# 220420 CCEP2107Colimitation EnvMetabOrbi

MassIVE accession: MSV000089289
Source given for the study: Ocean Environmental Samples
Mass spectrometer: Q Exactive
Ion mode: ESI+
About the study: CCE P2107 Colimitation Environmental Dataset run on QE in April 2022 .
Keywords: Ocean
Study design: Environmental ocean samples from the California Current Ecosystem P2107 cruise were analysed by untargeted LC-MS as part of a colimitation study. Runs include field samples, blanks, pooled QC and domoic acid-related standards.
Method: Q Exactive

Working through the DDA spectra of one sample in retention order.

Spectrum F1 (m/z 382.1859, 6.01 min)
    MZ=241.123|INT=194 (C16H17O2+)
    MZ=255.138|INT=200 (C17H19O2+)
    MZ=259.134|INT=198 (C16H19O3+)
    MZ=273.149|INT=232 (C17H21O3+)
    MZ=283.134|INT=188 (C18H19O3+)
    MZ=287.129|INT=224 (C17H19O4+)
    MZ=301.144|INT=496 (C18H21O4+)
    MZ=301.180|INT=166
    MZ=305.139|INT=230 (C17H21O5+)
    MZ=319.155|INT=528 (C18H23O5+)
    MZ=329.139|INT=392 (C19H21O5+)
    MZ=329.176|INT=260
    MZ=333.134|INT=217 (C18H21O6+)
    MZ=347.150|INT=999 (C19H23O6+)
    MZ=347.187|INT=355
    MZ=365.161|INT=852 (C19H25O7+)
    MZ=365.198|INT=183
    MZ=382.191|INT=184
Best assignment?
Ion C19H28NO7+, likely [M+NH4]+ of C19H24O7; structure open. (p = 0.96)

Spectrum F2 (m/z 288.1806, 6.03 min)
    MZ=96.081|INT=295 (C6H10N+)
    MZ=111.044|INT=99 (C6H7O2+)
    MZ=114.091|INT=999 (C6H12NO+)
    MZ=115.075|INT=55 (C6H11O2+)
    MZ=129.091|INT=223 (C7H13O2+)
    MZ=146.118|INT=114 (C7H16NO2+)
    MZ=178.123|INT=78 (C11H16NO+)
    MZ=179.070|INT=42
    MZ=180.138|INT=41 (C11H18NO+)
    MZ=193.086|INT=90 (C11H13O3+)
    MZ=206.118|INT=275 (C12H16NO2+)
    MZ=224.128|INT=424 (C12H18NO3+)
    MZ=228.160|INT=185 (C12H22NO3+)
    MZ=239.092|INT=77
    MZ=253.107|INT=53
    MZ=256.155|INT=409 (C13H22NO4+)
    MZ=288.181|INT=122 (C14H26NO5+ (precursor))
Identity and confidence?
The ion is C14H26NO5+. (p = 1.00)

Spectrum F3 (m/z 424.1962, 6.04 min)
    MZ=283.133|INT=235 (C18H19O3+)
    MZ=297.149|INT=236 (C19H21O3+)
    MZ=301.143|INT=207 (C18H21O4+)
    MZ=311.128|INT=189 (C19H19O4+)
    MZ=315.159|INT=276 (C19H23O4+)
    MZ=325.143|INT=246 (C20H21O4+)
    MZ=329.138|INT=283 (C19H21O5+)
    MZ=343.154|INT=521 (C20H23O5+)
    MZ=343.191|INT=209
    MZ=347.149|INT=224 (C19H23O6+)
    MZ=357.133|INT=188 (C20H21O6+)
    MZ=361.165|INT=445 (C20H25O6+)
    MZ=371.148|INT=361
    MZ=371.187|INT=307
    MZ=375.144|INT=214 (C20H23O7+)
    MZ=389.159|INT=999 (C21H25O7+)
    MZ=389.198|INT=264
    MZ=407.170|INT=708 (C21H27O8+)
Annotation?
Ion C21H30NO8+, likely [M+NH4]+ of C21H26O8; structure open. (p = 0.95)

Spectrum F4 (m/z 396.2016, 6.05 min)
    MZ=255.138|INT=205 (C17H19O2+)
    MZ=269.154|INT=213 (C18H21O2+)
    MZ=283.133|INT=199 (C18H19O3+)
    MZ=287.128|INT=173 (C17H19O4+)
    MZ=287.164|INT=169 (C18H23O3+)
    MZ=297.148|INT=323 (C19H21O3+)
    MZ=301.143|INT=292 (C18H21O4+)
    MZ=315.123|INT=194 (C18H19O5+)
    MZ=315.159|INT=563 (C19H23O4+)
    MZ=319.155|INT=205 (C18H23O5+)
    MZ=333.133|INT=229 (C18H21O6+)
    MZ=333.170|INT=453 (C19H25O5+)
    MZ=343.154|INT=550 (C20H23O5+)
    MZ=347.150|INT=172 (C19H23O6+)
    MZ=361.127|INT=339
    MZ=361.165|INT=999 (C20H25O6+)
    MZ=379.137|INT=342
    MZ=379.176|INT=771 (C20H27O7+)
Best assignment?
Ion C20H30NO7+, likely [M+NH4]+ of C20H26O7; structure open. (p = 0.99)

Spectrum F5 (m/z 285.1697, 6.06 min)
    MZ=93.070|INT=446 (C7H9+)
    MZ=95.086|INT=330 (C7H11+)
    MZ=97.065|INT=388 (C6H9O+)
    MZ=119.086|INT=301 (C9H11+)
    MZ=129.091|INT=350 (C7H13O2+)
    MZ=137.133|INT=429 (C10H17+)
    MZ=139.076|INT=888 (C8H11O2+)
    MZ=155.107|INT=502 (C9H15O2+)
    MZ=165.091|INT=676 (C10H13O2+)
    MZ=179.107|INT=333 (C11H15O2+)
    MZ=189.091|INT=480 (C12H13O2+)
    MZ=193.086|INT=458
    MZ=195.138|INT=622 (C12H19O2+)
    MZ=207.102|INT=999 (C12H15O3+)
    MZ=211.097|INT=439 (C11H15O4+)
    MZ=221.154|INT=306 (C14H21O2+)
    MZ=235.097|INT=603
    MZ=253.107|INT=591
What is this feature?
Ion C15H25O5+, likely [M+H]+ of C15H24O5; structure open. (p = 0.95).
Structure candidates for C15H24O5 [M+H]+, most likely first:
- Dihydroartemisinin, CC1CCC2C(C)C(O)OC3OC4(C)CCC1C32OO4 (0.10)
- CC1CCC2C(C)CCC3C(C)C(=O)OC(O1)C23OO (0.03)
- something else (0.87)

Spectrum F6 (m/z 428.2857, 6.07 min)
    MZ=89.060|INT=174 (C4H9O2+)
    MZ=97.065|INT=60 (C6H9O+)
    MZ=129.091|INT=999 (C7H13O2+)
    MZ=133.086|INT=108 (C6H13O3+)
    MZ=141.091|INT=226 (C8H13O2+)
    MZ=177.112|INT=54 (C8H17O4+)
    MZ=283.175|INT=61 (C12H27O7+)
    MZ=347.149|INT=41
    MZ=393.154|INT=64
What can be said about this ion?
Ion C19H42NO9+, likely [M+NH4]+ of C19H38O9; structure open. (p = 0.99)

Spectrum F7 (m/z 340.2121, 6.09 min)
    MZ=89.060|INT=281
    MZ=91.054|INT=219 (C7H7+)
    MZ=93.070|INT=155 (C7H9+)
    MZ=99.044|INT=376 (C5H7O2+)
    MZ=105.070|INT=175 (C8H9+)
    MZ=117.070|INT=166 (C9H9+)
    MZ=119.086|INT=175 (C9H11+)
    MZ=129.091|INT=221 (C7H13O2+)
    MZ=131.086|INT=240 (C10H11+)
    MZ=141.091|INT=999 (C8H13O2+)
    MZ=195.123|INT=168 (C8H19O5+)
    MZ=277.144|INT=183 (C16H21O4+)
    MZ=286.180|INT=153 (C18H24NO2+)
    MZ=304.191|INT=366 (C18H26NO3+)
    MZ=305.139|INT=546
    MZ=322.202|INT=699 (C18H28NO4+)
    MZ=323.149|INT=371
    MZ=340.217|INT=153
What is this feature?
The ion is C18H30NO5+. (p = 0.99)

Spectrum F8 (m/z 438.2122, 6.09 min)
    MZ=145.101|INT=194 (C11H13+)
    MZ=283.133|INT=189
    MZ=297.148|INT=240 (C19H21O3+)
    MZ=311.164|INT=220 (C20H23O3+)
    MZ=315.159|INT=191 (C19H23O4+)
    MZ=325.144|INT=244 (C20H21O4+)
    MZ=329.175|INT=198 (C20H25O4+)
    MZ=339.159|INT=322 (C21H23O4+)
    MZ=343.154|INT=278 (C20H23O5+)
    MZ=357.170|INT=528 (C21H25O5+)
    MZ=375.143|INT=194
    MZ=375.181|INT=341 (C21H27O6+)
    MZ=385.164|INT=576 (C22H25O6+)
    MZ=389.162|INT=179
    MZ=403.135|INT=206
    MZ=403.175|INT=999 (C22H27O7+)
    MZ=421.143|INT=194
    MZ=421.186|INT=669 (C22H29O8+)
Identity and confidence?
Ion C22H32NO8+, likely [M+NH4]+ of C22H28O8; structure open. (p = 0.96)
